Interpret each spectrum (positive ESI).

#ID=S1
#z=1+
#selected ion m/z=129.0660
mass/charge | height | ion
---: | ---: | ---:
55.055 | 76 | C4H7+
55.935 | 33 | 
58.066 | 1000 | C3H8N+
69.071 | 82 | 
71.050 | 25 | 
83.086 | 143 | 
84.045 | 85 | C4H6NO+
101.071 | 89 | C4H9N2O+
105.955 | 24 | 
111.080 | 59 | 
113.964 | 38 | 
119.030 | 43 | 
129.066 | 323 | C5H9N2O2+ precursor
Result: Ion C5H9N2O2+, likely [M+H]+ of C5H8N2O2; structure open. Estimated probability 0.93. RT 19 s.
Ranked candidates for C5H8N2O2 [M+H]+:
5,5-Dimethylhydantoin, CC1(C)NC(=O)NC1=O: 39%
not listed: 61%

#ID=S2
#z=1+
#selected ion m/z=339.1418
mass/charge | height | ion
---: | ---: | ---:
109.065 | 109 | C7H9O+
121.063 | 272 | C6H10NaO+
123.042 | 439 | C5H8NaO2+
123.081 | 144 | 
137.058 | 625 | C6H10NaO2+
164.082 | 140 | 
195.995 | 84 | 
209.079 | 1000 | C9H14NaO4+
265.105 | 94 | C12H18NaO5+
309.254 | 83 | 
331.403 | 93 | 
339.143 | 344 | C15H24NaO7+ precursor
Result: Ion C15H24NaO7+, likely [M+Na]+ of C15H24O7; structure open. Estimated probability 0.92. RT 250 s.

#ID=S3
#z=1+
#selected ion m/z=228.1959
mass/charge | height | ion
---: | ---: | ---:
55.055 | 227 | C4H7+
67.055 | 234 | C5H7+
69.071 | 194 | C5H9+
81.071 | 538 | C6H9+
83.086 | 434 | C6H11+
93.070 | 113 | C7H9+
95.086 | 1000 | C7H11+
97.102 | 326 | C7H13+
109.102 | 681 | C8H13+
119.086 | 164 | C9H11+
123.081 | 115 | 
133.102 | 194 | C10H13+
137.096 | 128 | 
147.117 | 130 | C11H15+
149.132 | 133 | C11H17+
175.148 | 666 | C13H19+
193.159 | 330 | C13H21O+
228.196 | 168 | C13H26NO2+ precursor
Result: Composition C13H26NO2+; not identified further. Estimated probability 1.00. RT 282 s.

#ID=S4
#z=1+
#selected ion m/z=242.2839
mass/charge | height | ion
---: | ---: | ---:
57.068 | 14 | 
57.071 | 103 | C4H9+
71.086 | 134 | C5H11+
130.159 | 120 | C8H20N+
145.180 | 15 | 
172.030 | 14 | 
242.284 | 1000 | C16H36N+ precursor
Result: Composition C16H36N+; not identified further. Likely class: Organonitrogen compounds. Estimated probability 1.00. RT 316 s.

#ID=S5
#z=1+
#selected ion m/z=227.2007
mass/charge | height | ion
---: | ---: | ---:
55.055 | 163 | C4H7+
69.071 | 561 | C5H9+
81.071 | 254 | C6H9+
83.086 | 491 | C6H11+
85.065 | 219 | C5H9O+
95.086 | 1000 | C7H11+
107.086 | 366 | C8H11+
109.065 | 235 | C7H9O+
109.102 | 927 | C8H13+
121.102 | 793 | C9H13+
123.081 | 607 | 
123.117 | 552 | C9H15+
135.117 | 590 | 
149.097 | 167 | 
149.133 | 577 | C11H17+
151.148 | 847 | C11H19+
169.087 | 283 | 
191.180 | 602 | C14H23+
Result: Ion C14H27O2+, likely [M+H]+ of C14H26O2; structure open. Estimated probability 0.94. RT 328 s.

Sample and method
Instrument: Q Exactive
Method: C18 RP-UHPLC, positive LC-MS/MS, Q Exactive
Run type: blank
Title: SEED - Hyperbaric Follow-Up Nov 2020
